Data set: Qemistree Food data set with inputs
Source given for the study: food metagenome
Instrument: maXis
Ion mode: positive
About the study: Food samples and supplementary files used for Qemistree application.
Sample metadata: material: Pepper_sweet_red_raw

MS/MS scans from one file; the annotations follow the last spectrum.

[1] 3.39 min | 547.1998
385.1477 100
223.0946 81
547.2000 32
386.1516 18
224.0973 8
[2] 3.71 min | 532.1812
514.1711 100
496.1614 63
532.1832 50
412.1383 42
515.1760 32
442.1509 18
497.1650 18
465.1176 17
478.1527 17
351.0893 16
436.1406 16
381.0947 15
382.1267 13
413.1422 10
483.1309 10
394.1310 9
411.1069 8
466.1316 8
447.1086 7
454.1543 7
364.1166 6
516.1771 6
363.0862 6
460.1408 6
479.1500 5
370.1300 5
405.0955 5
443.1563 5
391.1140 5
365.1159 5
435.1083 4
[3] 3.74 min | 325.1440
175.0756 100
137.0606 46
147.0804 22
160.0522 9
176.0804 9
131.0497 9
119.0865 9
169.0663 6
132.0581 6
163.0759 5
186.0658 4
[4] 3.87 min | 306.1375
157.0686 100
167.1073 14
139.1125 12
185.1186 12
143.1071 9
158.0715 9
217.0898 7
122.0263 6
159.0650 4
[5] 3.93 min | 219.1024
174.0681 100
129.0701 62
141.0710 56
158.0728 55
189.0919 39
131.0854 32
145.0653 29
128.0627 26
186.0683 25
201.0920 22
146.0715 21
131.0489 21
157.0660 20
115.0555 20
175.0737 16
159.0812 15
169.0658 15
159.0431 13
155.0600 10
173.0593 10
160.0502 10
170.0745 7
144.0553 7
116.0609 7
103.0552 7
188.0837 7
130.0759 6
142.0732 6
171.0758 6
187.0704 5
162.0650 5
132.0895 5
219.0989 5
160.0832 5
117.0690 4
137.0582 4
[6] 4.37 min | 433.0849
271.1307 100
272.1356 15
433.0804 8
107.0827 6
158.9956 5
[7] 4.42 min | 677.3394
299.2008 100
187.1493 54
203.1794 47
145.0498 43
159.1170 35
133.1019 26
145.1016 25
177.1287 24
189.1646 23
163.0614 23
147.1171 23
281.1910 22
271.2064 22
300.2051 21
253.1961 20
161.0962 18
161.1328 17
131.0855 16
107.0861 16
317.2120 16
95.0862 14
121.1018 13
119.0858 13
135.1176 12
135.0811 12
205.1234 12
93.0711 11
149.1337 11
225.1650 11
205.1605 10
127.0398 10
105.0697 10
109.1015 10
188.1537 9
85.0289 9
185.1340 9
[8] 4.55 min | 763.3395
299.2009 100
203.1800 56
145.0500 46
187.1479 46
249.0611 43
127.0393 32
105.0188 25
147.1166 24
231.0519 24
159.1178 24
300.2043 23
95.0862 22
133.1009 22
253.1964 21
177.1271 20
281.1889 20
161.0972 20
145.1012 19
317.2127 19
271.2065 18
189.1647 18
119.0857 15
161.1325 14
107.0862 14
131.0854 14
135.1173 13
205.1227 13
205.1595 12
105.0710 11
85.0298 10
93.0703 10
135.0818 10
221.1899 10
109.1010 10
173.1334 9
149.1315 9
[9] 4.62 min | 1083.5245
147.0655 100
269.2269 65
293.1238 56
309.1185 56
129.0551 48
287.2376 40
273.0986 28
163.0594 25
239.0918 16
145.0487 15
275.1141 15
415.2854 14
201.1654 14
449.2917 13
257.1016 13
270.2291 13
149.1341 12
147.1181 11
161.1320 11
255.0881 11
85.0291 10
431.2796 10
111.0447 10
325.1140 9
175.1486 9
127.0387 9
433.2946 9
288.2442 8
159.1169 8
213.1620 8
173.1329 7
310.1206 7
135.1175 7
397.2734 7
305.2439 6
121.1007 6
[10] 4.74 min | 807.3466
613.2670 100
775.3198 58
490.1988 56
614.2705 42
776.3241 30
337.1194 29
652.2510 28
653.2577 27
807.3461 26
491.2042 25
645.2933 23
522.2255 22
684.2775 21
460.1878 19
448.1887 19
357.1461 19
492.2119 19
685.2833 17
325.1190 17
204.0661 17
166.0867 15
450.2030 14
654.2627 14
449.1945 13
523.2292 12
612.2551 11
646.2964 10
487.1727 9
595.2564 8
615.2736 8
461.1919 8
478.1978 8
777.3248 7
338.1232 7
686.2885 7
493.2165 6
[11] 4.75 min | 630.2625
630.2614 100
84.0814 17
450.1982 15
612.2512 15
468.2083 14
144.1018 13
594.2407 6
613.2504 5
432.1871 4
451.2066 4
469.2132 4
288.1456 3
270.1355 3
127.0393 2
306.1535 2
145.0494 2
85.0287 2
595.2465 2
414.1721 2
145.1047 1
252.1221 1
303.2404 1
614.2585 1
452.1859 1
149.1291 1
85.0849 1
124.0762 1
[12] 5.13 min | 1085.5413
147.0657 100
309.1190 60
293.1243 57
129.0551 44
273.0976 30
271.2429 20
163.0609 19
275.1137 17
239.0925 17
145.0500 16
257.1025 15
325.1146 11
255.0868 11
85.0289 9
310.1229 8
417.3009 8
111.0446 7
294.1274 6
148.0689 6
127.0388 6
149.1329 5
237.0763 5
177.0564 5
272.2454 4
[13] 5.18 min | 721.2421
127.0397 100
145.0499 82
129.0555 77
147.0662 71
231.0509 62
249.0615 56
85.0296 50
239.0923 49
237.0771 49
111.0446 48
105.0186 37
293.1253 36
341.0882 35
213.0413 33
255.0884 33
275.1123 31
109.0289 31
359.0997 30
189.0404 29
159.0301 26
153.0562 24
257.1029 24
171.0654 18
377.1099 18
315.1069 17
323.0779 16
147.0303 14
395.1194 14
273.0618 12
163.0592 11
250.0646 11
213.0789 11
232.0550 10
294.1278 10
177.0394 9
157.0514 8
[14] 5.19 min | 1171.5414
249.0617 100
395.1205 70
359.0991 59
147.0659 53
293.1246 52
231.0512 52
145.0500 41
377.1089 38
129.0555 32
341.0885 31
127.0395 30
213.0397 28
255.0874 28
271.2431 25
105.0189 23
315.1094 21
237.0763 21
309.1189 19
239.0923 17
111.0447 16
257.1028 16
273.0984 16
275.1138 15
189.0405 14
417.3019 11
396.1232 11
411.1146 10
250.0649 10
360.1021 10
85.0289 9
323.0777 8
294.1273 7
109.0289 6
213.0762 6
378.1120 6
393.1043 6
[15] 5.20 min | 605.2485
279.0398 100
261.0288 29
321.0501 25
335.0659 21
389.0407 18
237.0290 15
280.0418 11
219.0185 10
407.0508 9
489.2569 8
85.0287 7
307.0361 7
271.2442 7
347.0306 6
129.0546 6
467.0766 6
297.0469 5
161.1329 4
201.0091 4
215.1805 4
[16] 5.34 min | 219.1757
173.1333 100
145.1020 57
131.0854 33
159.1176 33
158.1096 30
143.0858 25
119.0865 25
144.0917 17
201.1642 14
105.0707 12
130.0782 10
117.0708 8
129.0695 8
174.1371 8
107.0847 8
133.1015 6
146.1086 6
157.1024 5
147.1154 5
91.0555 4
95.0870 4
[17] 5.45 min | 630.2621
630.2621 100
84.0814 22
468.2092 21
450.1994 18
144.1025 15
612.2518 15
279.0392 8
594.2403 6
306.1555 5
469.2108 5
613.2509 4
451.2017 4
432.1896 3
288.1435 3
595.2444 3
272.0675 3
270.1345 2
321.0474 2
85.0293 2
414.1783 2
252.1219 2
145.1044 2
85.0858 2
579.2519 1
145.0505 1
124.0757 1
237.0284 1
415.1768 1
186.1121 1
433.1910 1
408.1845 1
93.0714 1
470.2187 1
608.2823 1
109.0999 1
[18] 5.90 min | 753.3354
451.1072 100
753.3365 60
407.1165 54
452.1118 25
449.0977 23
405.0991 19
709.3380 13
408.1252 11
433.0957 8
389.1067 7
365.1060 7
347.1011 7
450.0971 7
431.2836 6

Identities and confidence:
1 (547.1998): C22H36NaO14+; most likely C22H36O14 as [M+Na]+. No structure assigned. Confidence 0.98.
Peak assignments: 547.2000 = C22H36NaO14+ precursor; 385.1477 = C16H26NaO9+; 223.0946 = C10H16NaO4+
2 (532.1812): C26H30NO11+; most likely C26H29NO11 as [M+H]+. No structure assigned.
Peak assignments: 532.1832 = C26H30NO11+ precursor; 514.1711 = C26H28NO10+ loss of H2O; 496.1614 = C26H26NO9+ loss of 2 H2O; 483.1309 = C25H23O10+ loss of CH7NO; 465.1176 = C25H21O9+ loss of CH9NO2; 460.1408 = C26H22NO7+ loss of H8O4; 447.1086 = C25H19O8+ loss of CH11NO3; 442.1509 = C23H24NO8+ loss of C3H6O3; 436.1406 = C24H22NO7+ loss of C2H8O4; 435.1083 = C24H19O8+ loss of C2H11NO3; 412.1383 = C22H22NO7+; 411.1069 = C22H19O8+; 382.1267 = C18H22O9+•; 370.1300 = C20H20NO6+; 351.0893 = C23H13NO3+•
3 (325.1440): Composition C20H21O4+; not identified further.
Peak assignments: 175.0756 = C11H11O2+; 163.0759 = C10H11O2+; 147.0804 = C10H11O+; 137.0606 = C8H9O2+; 131.0497 = C9H7O+; 119.0865 = C9H11+
4 (306.1375): Composition C13H24NO5S+; not identified further.
Peak assignments: 217.0898 = C10H17O3S+ loss of C3H7NO2; 167.1073 = C10H15O2+; 159.0650 = C7H11O4+; 157.0686 = C8H13OS+; 143.1071 = C8H15O2+; 139.1125 = C9H15O+; 122.0263 = C3H8NO2S+
5 (219.1024): Composition C13H15O3+; not identified further.
Peak assignments: 201.0920 = C13H13O2+ loss of H2O; 189.0919 = C12H13O2+ loss of CH2O; 186.0683 = C12H10O2+•; 174.0681 = C11H10O2+•; 173.0593 = C11H9O2+ loss of C2H6O; 169.0658 = C12H9O+ loss of CH6O2; 159.0812 = C11H11O+ loss of C2H4O2; 158.0728 = C11H10O+•; 157.0660 = C11H9O+ loss of C2H6O2; 145.0653 = C10H9O+ loss of C3H6O2; 141.0710 = C11H9+ loss of C2H6O3; 131.0854 = C10H11+ loss of C3H4O3; 131.0489 = C9H7O+ loss of C4H8O2; 129.0701 = C10H9+ loss of C3H6O3; 128.0627 = C10H8+•; 103.0552 = C8H7+
6 (433.0849): No annotation.
7 (677.3394): Composition C32H53O15+; not identified further.
Peak assignments: 317.2120 = C20H29O3+; 299.2008 = C20H27O2+; 281.1910 = C20H25O+; 271.2064 = C19H27O+; 253.1961 = C19H25+; 225.1650 = C17H21+; 205.1234 = C13H17O2+; 203.1794 = C15H23+; 189.1646 = C14H21+; 187.1493 = C14H19+; 161.1328 = C12H17+; 161.0962 = C11H13O+; 159.1170 = C12H15+; 149.1337 = C11H17+; 147.1171 = C11H15+; 145.1016 = C11H13+; 145.0498 = C6H9O4+; 135.1176 = C10H15+; 135.0811 = C9H11O+; 133.1019 = C10H13+; 131.0855 = C10H11+; 127.0398 = C6H7O3+; 121.1018 = C9H13+; 119.0858 = C9H11+; 109.1015 = C8H13+; 107.0861 = C8H11+; 105.0697 = C8H9+; 95.0862 = C7H11+; 85.0289 = C4H5O2+
8 (763.3395): Composition C35H55O18+; not identified further.
Peak assignments: 317.2127 = C20H29O3+; 299.2009 = C20H27O2+; 271.2065 = C19H27O+; 253.1964 = C19H25+; 249.0611 = C9H13O8+; 221.1899 = C15H25O+; 205.1595 = C14H21O+; 205.1227 = C13H17O2+; 203.1800 = C15H23+; 189.1647 = C14H21+; 187.1479 = C14H19+; 177.1271 = C12H17O+; 173.1334 = C13H17+; 161.1325 = C12H17+; 161.0972 = C11H13O+; 159.1178 = C12H15+; 147.1166 = C11H15+; 145.1012 = C11H13+; 145.0500 = C6H9O4+; 135.1173 = C10H15+; 133.1009 = C10H13+; 131.0854 = C10H11+; 127.0393 = C6H7O3+; 119.0857 = C9H11+; 109.1010 = C8H13+; 107.0862 = C8H11+; 105.0710 = C8H9+; 105.0188 = C3H5O4+; 95.0862 = C7H11+; 93.0703 = C7H9+
9 (1083.5245): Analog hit: Capsianoside ii | C=CC(C)(CCC=C(C)CCC=C(C)CCC=C(C)COC1OC(C)C(O)C(OC2OC(COC3OC(C)C(O)C(O)C3O)C(O)C(O)C2O)C1O)OC1OC(CO)C(O)C(O)C1OC1OC(CO)C(O)C(O)C1O | [M+H]+ | delta -2.0157 | -H2. Likely C50H82O25, observed as [M+H]+. Treat the relationship as a lead only.
Peak assignments: 415.2854 = C26H39O4+; 397.2734 = C26H37O3+; 325.1140 = C12H21O10+; 309.1185 = C12H21O9+; 293.1238 = C12H21O8+; 275.1141 = C12H19O7+; 269.2269 = C20H29+; 257.1016 = C12H17O6+; 239.0918 = C12H15O5+; 175.1486 = C13H19+; 173.1329 = C13H17+; 163.0594 = C6H11O5+; 161.1320 = C12H17+; 159.1169 = C12H15+; 147.0655 = C6H11O4+; 135.1175 = C10H15+; 129.0551 = C6H9O3+; 127.0387 = C6H7O3+; 121.1007 = C9H13+; 111.0447 = C6H7O2+; 85.0291 = C4H5O2+
10 (807.3466): C41H51N4O13+; most likely C41H50N4O13 as [M+H]+. No structure assigned.
Candidates for C41H50N4O13 [M+H]+, with the chance of each: 0.50 C=CC1=C(C)C(Cc2[nH]c(C3c4[nH]c(Cc5[nH]c(C=O)c(C)c5CCOC5OC(CO)C(O)C(O)C5O)c(C)c4C(=O)C3C(=O)OC)c(CCC(=O)O)c2C)NC1=O; 0.50 something else
Peak assignments: 807.3461 = C41H51N4O13+ precursor; 775.3198 = C40H47N4O12+ loss of CH4O; 685.2833 = C34H43N3O12+•; 684.2775 = C34H42N3O12+; 653.2577 = C35H41O12+; 652.2510 = C33H38N3O11+; 645.2933 = C35H41N4O8+; 612.2551 = C31H38N3O10+; 523.2292 = C25H35N2O10+; 522.2255 = C28H32N3O7+; 490.1988 = C27H28N3O6+; 487.1727 = C24H27N2O9+; 478.1978 = C26H28N3O6+; 460.1878 = C26H26N3O5+; 450.2030 = C25H28N3O5+; 448.1887 = C25H26N3O5+; 357.1461 = C19H21N2O5+; 325.1190 = C18H17N2O4+; 204.0661 = C11H10NO3+; 166.0867 = C9H12NO2+
11 (630.2625): Precursor ion composition C33H39F3N3O4S+; no structure assigned.
Peak assignments: 630.2614 = C33H39F3N3O4S+ precursor; 612.2512 = C33H37F3N3O3S+ loss of H2O; 594.2407 = C33H35F3N3O2S+ loss of 2 H2O; 288.1456 = C11H24F2NO3S+; 270.1355 = C14H17F3N2+•; 149.1291 = C6H17N2O2+; 144.1018 = C7H14NO2+; 85.0287 = C4H5O2+; 84.0814 = C5H10N+
12 (1085.5413): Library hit: Capsianoside ii; C50H84O25; [M+H]+; C=CC(C)(CCC=C(C)CCC=C(C)CCC=C(C)COC1OC(C)C(O)C(OC2OC(COC3OC(C)C(O)C(O)C3O)C(O)C(O)C2O)C1O)OC1OC(CO)C(O)C(O)C1OC1OC(CO)C(O)C(O)C1O. A positional isomer or stereoisomer could give the same spectrum.
Peak assignments: 417.3009 = C26H41O4+; 325.1146 = C12H21O10+; 309.1190 = C12H21O9+; 293.1243 = C12H21O8+; 275.1137 = C12H19O7+; 273.0976 = C12H17O7+; 271.2429 = C20H31+; 257.1025 = C12H17O6+; 255.0868 = C12H15O6+; 239.0925 = C12H15O5+; 237.0763 = C12H13O5+; 163.0609 = C6H11O5+; 149.1329 = C11H17+; 147.0657 = C6H11O4+; 145.0500 = C6H9O4+; 129.0551 = C6H9O3+; 127.0388 = C6H7O3+; 111.0446 = C6H7O2+; 85.0289 = C4H5O2+
13 (721.2421): C27H45O22+; most likely C27H44O22 as [M+H]+. No structure assigned. Confidence 0.92.
Peak assignments: 395.1194 = C15H23O12+; 377.1099 = C15H21O11+; 341.0882 = C15H17O9+; 323.0779 = C15H15O8+; 315.1069 = C14H19O8+; 275.1123 = C12H19O7+; 273.0618 = C11H13O8+; 257.1029 = C12H17O6+; 249.0615 = C9H13O8+; 239.0923 = C12H15O5+; 237.0771 = C12H13O5+; 231.0509 = C9H11O7+; 189.0404 = C7H9O6+; 177.0394 = C6H9O6+; 171.0654 = C8H11O4+; 147.0662 = C6H11O4+; 145.0499 = C6H9O4+; 129.0555 = C6H9O3+; 127.0397 = C6H7O3+; 111.0446 = C6H7O2+; 109.0289 = C6H5O2+; 105.0186 = C3H5O4+
14 (1171.5414): Composition C53H87O28+; not identified further. Confidence 0.91.
Peak assignments: 417.3019 = C26H41O4+; 411.1146 = C15H23O13+; 395.1205 = C15H23O12+; 393.1043 = C15H21O12+; 377.1089 = C15H21O11+; 359.0991 = C15H19O10+; 341.0885 = C15H17O9+; 323.0777 = C15H15O8+; 315.1094 = C14H19O8+; 309.1189 = C12H21O9+; 293.1246 = C12H21O8+; 275.1138 = C12H19O7+; 273.0984 = C12H17O7+; 271.2431 = C20H31+; 257.1028 = C12H17O6+; 255.0874 = C12H15O6+; 249.0617 = C9H13O8+; 239.0923 = C12H15O5+; 237.0763 = C12H13O5+; 231.0512 = C9H11O7+; 213.0762 = C10H13O5+; 213.0397 = C9H9O6+; 189.0405 = C7H9O6+; 147.0659 = C6H11O4+; 145.0500 = C6H9O4+; 129.0555 = C6H9O3+; 127.0395 = C6H7O3+; 111.0447 = C6H7O2+; 109.0289 = C6H5O2+; 105.0189 = C3H5O4+; 85.0289 = C4H5O2+
15 (605.2485): Level 4: C34H37FN2O5S | [M+H]+.
Peak assignments: 407.0508 = C21H12FN2O4S+; 389.0407 = C21H10FN2O3S+; 161.1329 = C12H17+; 129.0546 = C6H9O3+; 85.0287 = C4H5O2+
16 (219.1757): Composition C15H23O+; not identified further.
Peak assignments: 201.1642 = C15H21+ loss of H2O; 173.1333 = C13H17+ loss of C2H6O; 159.1176 = C12H15+ loss of C3H8O; 158.1096 = C12H14+•; 157.1024 = C12H13+ loss of C3H10O; 145.1020 = C11H13+ loss of C4H10O; 133.1015 = C10H13+ loss of C5H10O; 131.0854 = C10H11+ loss of C5H12O; 119.0865 = C9H11+; 117.0708 = C9H9+; 107.0847 = C8H11+; 105.0707 = C8H9+
17 (630.2621): Level 4: C32H38F2N3O8+.
Peak assignments: 630.2621 = C32H38F2N3O8+ precursor; 612.2518 = C32H36F2N3O7+ loss of H2O; 594.2403 = C32H34F2N3O6+ loss of 2 H2O; 450.1994 = C26H26F2N3O2+; 408.1845 = C18H28F2NO7+; 306.1555 = C13H24NO7+; 279.0392 = C9H10FNO8+•; 186.1121 = C9H16NO3+; 145.0505 = C6H9O4+; 144.1025 = C7H14NO2+; 124.0757 = C7H10NO+; 93.0714 = C4H10FO+; 85.0293 = C4H5O2+; 84.0814 = C5H10N+
18 (753.3354): No annotation.
